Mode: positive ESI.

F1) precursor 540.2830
101.057: I = 97 / 105.032: I = 212 <C7H5O+> / 106.036: I = 92 / 111.042: I = 95 <C6H7O2+> / 129.054: I = 80 <C6H9O3+> / 135.074: I = 44 / 177.090: I = 999 <C11H13O2+> / 178.091: I = 135 / 201.111: I = 740 <C10H17O4+> / 202.116: I = 77 / 323.141: I = 46 / 329.158: I = 42 <C16H25O7+> / 377.195: I = 528 <C21H29O6+> / 378.198: I = 131 / 379.195: I = 81 <C17H31O9+> / 385.229: I = 49 / 395.201: I = 107 <C21H31O7+> / 401.212: I = 196 <C20H33O8+> / 505.243: I = 114 <C27H37O9+> / 506.249: I = 75 / 507.499: I = 57 / 521.347: I = 64 / 523.246: I = 153 <C27H39O10+> / 524.258: I = 47 / 538.330: I = 58 / 540.279: I = 75 <precursor>
Interpretation: Likely formula C27H38O10 ([M+NH4]+, ion C27H42NO10+). Retention time: 5.7 min.

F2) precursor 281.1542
91.055: I = 69 <C7H7+> / 93.077: I = 64 / 98.972: I = 64 / 107.048: I = 999 <C7H7O+> / 108.051: I = 89 / 121.064: I = 85 <C8H9O+> / 133.064: I = 876 <C9H9O+> / 139.073: I = 62 <C8H11O2+> / 145.064: I = 105 <C10H9O+> / 147.079: I = 354 <C10H11O+> / 148.080: I = 151 / 158.994: I = 98 / 161.095: I = 231 <C11H13O+> / 165.088: I = 101 / 173.092: I = 117 / 177.007: I = 73 / 177.058: I = 62 / 183.099: I = 162 / 187.111: I = 679 <C13H15O+> / 188.115: I = 149 / 205.118: I = 73 / 219.169: I = 62 / 245.154: I = 71 / 259.091: I = 123 / 265.143: I = 101 / 268.095: I = 181 / 279.160: I = 112 / 281.153: I = 300 <precursor>
Interpretation: The ion is C19H21O2+. Retention time: 3.1 min.

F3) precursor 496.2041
125.060: I = 408 <C7H9O2+> / 129.018: I = 68 <C5H5O4+> / 133.049: I = 146 <C5H9O4+> / 138.033: I = 71 / 153.054: I = 285 <C8H9O3+> / 154.062: I = 175 / 167.070: I = 99 <C9H11O3+> / 177.087: I = 112 / 185.080: I = 999 <C9H13O4+> / 186.078: I = 94 / 191.065: I = 71 / 194.054: I = 99 / 209.079: I = 366 <C11H13O4+> / 221.082: I = 92 / 227.089: I = 288 <C11H15O5+> / 251.092: I = 105 <C13H15O5+> / 251.123: I = 84 / 263.092: I = 154 <C14H15O5+> / 277.093: I = 105 <C11H17O8+> / 281.099: I = 601 / 283.151: I = 162 <C15H23O5+> / 299.114: I = 233 / 311.111: I = 146 / 317.122: I = 303 <C14H21O8+> / 347.129: I = 97 <C15H23O9+> / 348.135: I = 107 / 362.043: I = 73 / 454.142: I = 71
Interpretation: The ion is C20H34NO13+. Retention time: 2.3 min.

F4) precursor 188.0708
96.961: I = 105 / 100.953: I = 53 / 115.052: I = 80 <C9H7+> / 118.048: I = 73 / 118.063: I = 130 <C8H8N+> / 118.950: I = 73 / 119.066: I = 55 / 122.067: I = 58 / 123.110: I = 58 / 125.039: I = 73 / 128.076: I = 55 / 128.964: I = 68 / 129.093: I = 65 / 137.060: I = 55 / 141.093: I = 75 / 143.021: I = 58 / 143.073: I = 63 / 144.079: I = 208 <C10H10N+> / 145.082: I = 65 / 146.058: I = 999 <C9H8NO+> / 147.064: I = 88 / 148.058: I = 68 / 158.054: I = 58 / 161.991: I = 53 / 163.941: I = 58 / 169.857: I = 65 / 170.058: I = 185 <C11H8NO+> / 188.068: I = 656 <precursor>
Interpretation: The ion is C11H10NO2+. Retention time: 1.0 min.

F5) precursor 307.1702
103.053: I = 89 <C8H7+> / 107.048: I = 596 <C7H7O+> / 107.084: I = 73 <C8H11+> / 108.051: I = 148 / 115.056: I = 140 / 128.059: I = 124 / 129.065: I = 63 / 131.048: I = 999 <C9H7O+> / 132.052: I = 144 / 133.063: I = 249 <C9H9O+> / 135.082: I = 85 / 144.055: I = 75 / 145.062: I = 73 / 147.078: I = 193 <C10H11O+> / 157.100: I = 75 <C12H13+> / 158.068: I = 75 / 159.078: I = 223 <C11H11O+> / 171.085: I = 89 / 173.096: I = 213 <C12H13O+> / 187.109: I = 261 <C13H15O+> / 189.126: I = 118 <C13H17O+> / 200.121: I = 63 / 201.114: I = 61 / 213.124: I = 245 / 214.132: I = 134 / 221.113: I = 71 / 291.199: I = 77 / 307.169: I = 748 <precursor>
Interpretation: The ion is C21H23O2+. Retention time: 3.5 min.

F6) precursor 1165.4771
129.068: I = 54 <C10H9+> / 173.130: I = 47 <C13H17+> / 184.056: I = 45 / 188.946: I = 50 / 189.095: I = 54 / 203.053: I = 47 <C8H11O6+> / 219.097: I = 67 / 222.089: I = 47 / 237.099: I = 45 / 238.951: I = 45 <CH3O14+> / 249.110: I = 999 <C14H17O4+> / 250.113: I = 181 / 253.139: I = 45 <C14H21O4+> / 267.120: I = 618 <C14H19O5+> / 268.124: I = 95 / 369.045: I = 47 / 411.161: I = 50 / 421.182: I = 62 / 424.120: I = 45 / 429.171: I = 52 / 631.250: I = 52 / 652.193: I = 47 / 671.995: I = 58 / 804.290: I = 47 / 819.291: I = 58 / 872.939: I = 54 / 913.797: I = 47 / 926.425: I = 52
Interpretation: [2M+H]+ of C28H38O13: Lyoniresinol 9'-glucoside, COc1cc(C2c3c(cc(OC)c(O)c3OC)CC(CO)C2COC2OC(CO)C(O)C(O)C2O)cc(OC)c1O, or an isomer much like it. This ion alone may not settle the call. Retention time: 2.7 min.

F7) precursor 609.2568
115.038: I = 82 <C5H7O3+> / 211.074: I = 141 <C14H11O2+> / 213.081: I = 70 / 223.075: I = 338 <C15H11O2+> / 225.091: I = 107 <C15H13O2+> / 233.094: I = 107 <C17H13O+> / 237.092: I = 219 <C16H13O2+> / 267.150: I = 130 / 279.136: I = 413 <C19H19O2+> / 280.143: I = 150 / 297.147: I = 999 <C19H21O3+> / 298.150: I = 165 / 303.131: I = 78 / 315.157: I = 643 <C19H23O4+> / 316.162: I = 91 / 321.146: I = 240 <C21H21O3+> / 322.152: I = 166 / 339.156: I = 131 <C21H23O4+> / 345.142: I = 106 / 351.184: I = 93 / 357.172: I = 91 / 363.151: I = 138 <C12H27O12+> / 365.130: I = 283 <C11H25O13+> / 375.161: I = 130 <C17H27O9+> / 381.166: I = 171 <C23H25O5+> / 411.174: I = 75 <C24H27O6+> / 423.179: I = 82 <C18H31O11+> / 477.200: I = 74
Interpretation: Likely formula C30H40O13 ([M+H]+, ion C30H41O13+). Retention time: 3.1 min.

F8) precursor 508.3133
101.058: I = 99 <C5H9O2+> / 111.044: I = 179 <C6H7O2+> / 112.049: I = 46 / 129.053: I = 65 <C6H9O3+> / 201.110: I = 200 <C10H17O4+> / 265.119: I = 44 <C18H17O2+> / 273.169: I = 999 <C14H25O5+> / 274.171: I = 99 / 291.178: I = 46 <C14H27O6+> / 401.216: I = 805 / 402.219: I = 214 / 473.273: I = 753 <C24H41O9+> / 474.276: I = 272 / 491.283: I = 125 <C24H43O10+>
Interpretation: Likely formula C24H42O10 ([M+NH4]+, ion C24H46NO10+). Retention time: 4.6 min.
Candidates for C24H42O10 [M+NH4]+, with the chance of each: O=C(CCCCC(=O)OCCCCOC(=O)CCCCC(=O)OCCCCO)OCCCCO, p=0.41 | other, p=0.59

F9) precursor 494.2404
110.073: I = 84 / 132.101: I = 199 / 151.038: I = 999 <C8H7O3+> / 152.039: I = 115 / 153.055: I = 146 <C8H9O3+> / 154.056: I = 121 / 169.047: I = 229 <C8H9O4+> / 185.079: I = 392 <C9H13O4+> / 186.079: I = 95 / 199.079: I = 71 <C6H15O7+> / 210.105: I = 82 / 211.075: I = 139 <C14H11O2+> / 213.090: I = 77 <C14H13O2+> / 219.081: I = 62 <C16H11O+> / 223.075: I = 64 <C15H11O2+> / 225.086: I = 90 / 275.090: I = 75 <C15H15O5+> / 279.136: I = 370 / 280.142: I = 135 / 295.079: I = 320 <C14H15O7+> / 297.148: I = 542 <C19H21O3+> / 298.147: I = 183 <C11H24NO8+> / 299.159: I = 62 <C19H23O3+> / 313.090: I = 421 <C14H17O8+> / 314.095: I = 93 / 315.161: I = 95 / 316.166: I = 66 <C22H22NO+> / 491.249: I = 75
Interpretation: Likely formula C25H32O9 ([M+NH4]+, ion C25H36NO9+). Retention time: 3.3 min.

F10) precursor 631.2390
107.049: I = 101 <C7H7O+> / 132.053: I = 113 / 135.079: I = 109 / 184.113: I = 122 / 189.042: I = 105 / 221.062: I = 122 / 257.156: I = 122 / 261.135: I = 109 <C12H21O6+> / 275.063: I = 105 / 289.073: I = 105 <C8H17O11+> / 289.105: I = 113 / 291.116: I = 151 / 295.206: I = 105 <C21H27O+> / 318.990: I = 113 / 323.182: I = 164 / 335.179: I = 122 / 337.099: I = 462 / 357.063: I = 105 / 365.130: I = 143 / 370.888: I = 113 / 392.202: I = 109 / 485.291: I = 105 / 496.709: I = 130 / 506.541: I = 109 / 515.051: I = 113 / 629.231: I = 126 / 629.321: I = 113 / 631.235: I = 999
Interpretation: Likely formula C30H40O13 ([M+Na]+, ion C30H40NaO13+). This ion alone may not settle the call. Retention time: 3.2 min.

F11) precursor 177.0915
105.033: I = 862 <C7H5O+> / 106.037: I = 53 / 123.043: I = 217 <C7H7O2+> / 124.048: I = 35 / 177.090: I = 999 <precursor>
Interpretation: The ion is C11H13O2+. Retention time: 6.1 min.

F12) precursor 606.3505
97.103: I = 170 <C7H13+> / 107.087: I = 129 <C8H11+> / 121.099: I = 143 <C9H13+> / 125.096: I = 251 <C8H13O+> / 155.107: I = 153 <C9H15O2+> / 189.106: I = 136 / 213.109: I = 387 <C11H17O4+> / 227.126: I = 724 <C12H19O4+> / 228.132: I = 156 / 365.135: I = 598 / 366.135: I = 228 / 383.205: I = 459 <C20H31O7+> / 384.204: I = 156 <C19H30NO7+> / 397.219: I = 282 <C21H33O7+> / 401.214: I = 999 <C20H33O8+> / 402.218: I = 269 / 415.233: I = 367 <C21H35O8+> / 416.233: I = 207 / 429.250: I = 126 <C22H37O8+> / 553.298: I = 656 <C29H45O10+> / 554.305: I = 150 / 571.311: I = 717 <C29H47O11+> / 571.407: I = 160 / 572.317: I = 170 / 573.318: I = 170 / 589.320: I = 146 <C29H49O12+> / 603.411: I = 122 / 606.357: I = 156
Interpretation: The ion is C29H52NO12+. Class: Glycerolipids. Retention time: 5.0 min.

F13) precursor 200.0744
91.054: I = 187 <C7H7+> / 107.948: I = 50 / 109.101: I = 57 <C8H13+> / 111.047: I = 90 / 115.978: I = 45 <C3H2NO2S+> / 119.087: I = 41 / 138.039: I = 45 / 139.073: I = 47 <C8H11O2+> / 140.046: I = 43 / 155.016: I = 999 <C7H7O2S+> / 155.161: I = 43 / 156.020: I = 79 / 157.020: I = 47 / 169.011: I = 45 / 178.104: I = 41 / 179.080: I = 43 / 189.091: I = 41 / 198.109: I = 43 / 200.072: I = 219 <precursor>
Interpretation: The ion is C9H14NO2S+. Retention time: 3.7 min.

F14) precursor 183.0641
95.049: I = 208 <C6H7O+> / 97.965: I = 114 / 107.084: I = 111 / 110.101: I = 68 / 121.101: I = 144 / 123.043: I = 999 <C7H7O2+> / 124.044: I = 73 / 125.024: I = 84 <C6H5O3+> / 125.058: I = 149 <C7H9O2+> / 128.018: I = 70 / 135.076: I = 70 / 137.096: I = 68 / 139.045: I = 70 / 140.044: I = 682 / 141.954: I = 157 / 147.080: I = 111 / 149.092: I = 97 / 153.052: I = 103 <C8H9O3+> / 154.966: I = 68 / 155.028: I = 79 / 155.069: I = 704 <C8H11O3+> / 156.071: I = 103 / 163.068: I = 76 / 163.110: I = 70 / 165.091: I = 160 / 170.054: I = 114 / 181.051: I = 119 / 183.064: I = 371 <precursor>
Interpretation: The ion is C9H11O4+. Retention time: 2.5 min.
Candidates for C9H10O4 [M+H]+, with the chance of each: Syringaldehyde, COc1cc(C=O)cc(OC)c1O, p=0.24 | other, p=0.76

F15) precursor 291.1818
101.059: I = 48 <C5H9O2+> / 111.043: I = 129 <C6H7O2+> / 129.054: I = 182 <C6H9O3+> / 183.100: I = 87 / 201.112: I = 999 <C10H17O4+> / 202.114: I = 91 / 273.169: I = 209 <C14H25O5+>
Interpretation: Likely formula C14H26O6 ([M+H]+, ion C14H27O6+). Class: Fatty Acyls. Retention time: 3.4 min.
Candidates for C14H26O6 [M+H]+, with the chance of each: AA-BD2 linear, O=C(CCCCC(=O)OCCCCO)OCCCCO, p=0.12 | bis(3-hydroxybutyl) hexanedioate, CC(O)CCOC(=O)CCCCC(=O)OCCC(C)O, p=0.06 | bis(3-hydroxy-2-methylpropyl) hexanedioate, CC(CO)COC(=O)CCCCC(=O)OCC(C)CO, p=0.03 | other, p=0.79

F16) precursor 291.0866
111.044: I = 66 <C6H7O2+> / 119.046: I = 62 / 123.042: I = 460 <C7H7O2+> / 123.086: I = 58 / 124.048: I = 120 / 127.032: I = 88 / 139.038: I = 999 <C7H7O3+> / 140.043: I = 73 / 147.044: I = 141 <C9H7O2+> / 151.036: I = 68 / 153.054: I = 107 <C8H9O3+> / 156.066: I = 60 / 162.003: I = 62 / 165.052: I = 237 / 169.049: I = 86 <C8H9O4+> / 171.103: I = 66 / 172.072: I = 83 / 175.042: I = 62 / 201.112: I = 105 / 207.063: I = 175 <C11H11O4+> / 231.061: I = 77 / 233.069: I = 135 / 245.083: I = 62 / 251.081: I = 81 / 262.115: I = 68 / 273.077: I = 60 <C15H13O5+> / 289.141: I = 71 / 291.085: I = 229 <precursor>
Interpretation: The ion is C15H15O6+. Retention time: 1.8 min.
Candidates for C15H14O6 [M+H]+, with the chance of each: epicatechin, Oc1cc(O)c2c(c1)OC(c1ccc(O)c(O)c1)C(O)C2, p=0.23 | 2-(2,3-dihydroxyphenyl)-3,4-dihydro-2H-chromene-3,5,7-triol, Oc1cc(O)c2c(c1)OC(c1cccc(O)c1O)C(O)C2, p=0.06 | other, p=0.71

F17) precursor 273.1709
99.852: I = 10 / 101.059: I = 71 <C5H9O2+> / 111.043: I = 172 <C6H7O2+> / 112.046: I = 15 / 129.053: I = 154 <C6H9O3+> / 130.055: I = 14 / 147.064: I = 27 <C6H11O4+> / 183.101: I = 90 <C10H15O3+> / 201.110: I = 233 <C10H17O4+> / 202.116: I = 32 / 273.169: I = 999 <precursor>
Interpretation: The ion is C14H25O5+. Retention time: 5.3 min.

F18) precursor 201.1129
101.058: I = 301 <C5H9O2+> / 102.060: I = 39 / 111.043: I = 664 <C6H7O2+> / 112.049: I = 65 / 129.054: I = 568 <C6H9O3+> / 130.056: I = 37 / 147.067: I = 30 / 155.104: I = 55 <C9H15O2+> / 183.098: I = 90 / 184.110: I = 34 / 199.131: I = 37 / 201.111: I = 999 <precursor>
Interpretation: The ion is C10H17O4+. Retention time: 3.4 min.
Candidates, with the chance of each: 1,6-dioxacyclododecane-7,12-dione, O=C1CCCCC(=O)OCCCCO1 as [M+H]+, p=0.39 | 2-methyl-1,5-dioxacycloundecane-6,11-dione, CC1CCOC(=O)CCCCC(=O)O1 as [M+H]+, p=0.07 | 6-(2-hydroxybutoxy)-6-oxohexanoic acid, CCC(O)COC(=O)CCCCC(=O)O as [M+H-H2O]+, p=0.06 | 3-methyl-1,5-dioxacycloundecane-6,11-dione, CC1COC(=O)CCCCC(=O)OC1 as [M+H]+, p=0.05 | 2,3-dimethyl-1,4-dioxecane-5,10-dione, CC1OC(=O)CCCCC(=O)OC1C as [M+H]+, p=0.04 | other, p=0.39

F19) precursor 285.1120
97.064: I = 46 <C6H9O+> / 105.033: I = 340 <C7H5O+> / 105.051: I = 46 / 106.036: I = 50 / 111.113: I = 50 / 123.079: I = 59 <C8H11O+> / 133.097: I = 50 / 145.104: I = 44 / 163.075: I = 999 <C10H11O2+> / 164.075: I = 123 / 177.089: I = 48 <C11H13O2+> / 179.094: I = 48 / 187.071: I = 46 / 191.059: I = 55 / 193.054: I = 44 / 204.100: I = 61 / 215.176: I = 50 / 235.202: I = 114 / 247.168: I = 79 / 251.198: I = 151 / 253.206: I = 46 / 257.013: I = 48 / 265.177: I = 68 / 265.211: I = 55 / 267.171: I = 48 / 271.228: I = 46 / 283.143: I = 79 / 283.180: I = 75
Interpretation: Likely formula C17H16O4 ([M+H]+, ion C17H17O4+). Retention time: 5.8 min.
Candidates for C17H16O4 [M+H]+, with the chance of each: CC(COC(=O)c1ccccc1)OC(=O)c1ccccc1, p=0.50 | 3-benzoyloxypropyl benzoate, O=C(OCCCOC(=O)c1ccccc1)c1ccccc1, p=0.19 | other, p=0.31

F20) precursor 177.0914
105.033: I = 863 <C7H5O+> / 106.035: I = 83 / 123.043: I = 213 <C7H7O2+> / 177.090: I = 999 <precursor>
Interpretation: The ion is C11H13O2+. Retention time: 4.7 min.

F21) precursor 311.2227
105.033: I = 148 <C7H5O+> / 105.068: I = 260 <C8H9+> / 127.070: I = 155 / 127.112: I = 325 <C8H15O+> / 137.060: I = 127 <C8H9O2+> / 151.110: I = 127 <C10H15O+> / 155.105: I = 551 <C9H15O2+> / 165.125: I = 207 <C11H17O+> / 171.116: I = 152 <C13H15+> / 189.124: I = 235 / 193.157: I = 519 <C13H21O+> / 194.161: I = 192 / 197.121: I = 152 / 207.137: I = 142 <C13H19O2+> / 209.118: I = 727 <C12H17O3+> / 211.168: I = 999 <C13H23O2+> / 212.171: I = 161 / 233.191: I = 127 <C16H25O+> / 235.167: I = 179 <C15H23O2+> / 257.188: I = 133 <C18H25O+> / 275.200: I = 529 <C18H27O2+> / 276.201: I = 133 / 277.176: I = 210 <C17H25O3+> / 293.210: I = 319 <C18H29O3+> / 294.211: I = 158 / 295.189: I = 451 <C17H27O4+> / 309.161: I = 161 / 309.204: I = 179
Interpretation: The ion is C18H31O4+. Retention time: 3.7 min.

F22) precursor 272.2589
224.237: I = 147 <C15H30N+> / 225.238: I = 60 / 236.236: I = 92 <C16H30N+> / 254.247: I = 999 <C16H32NO+> / 255.250: I = 233 / 256.248: I = 61 / 272.256: I = 60 <precursor>
Interpretation: Likely formula C16H33NO2 ([M+H]+, ion C16H34NO2+). Retention time: 4.8 min.

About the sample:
Organism: Homo sapiens
Mass spectrometer: maXis
Material: skin swab
Project: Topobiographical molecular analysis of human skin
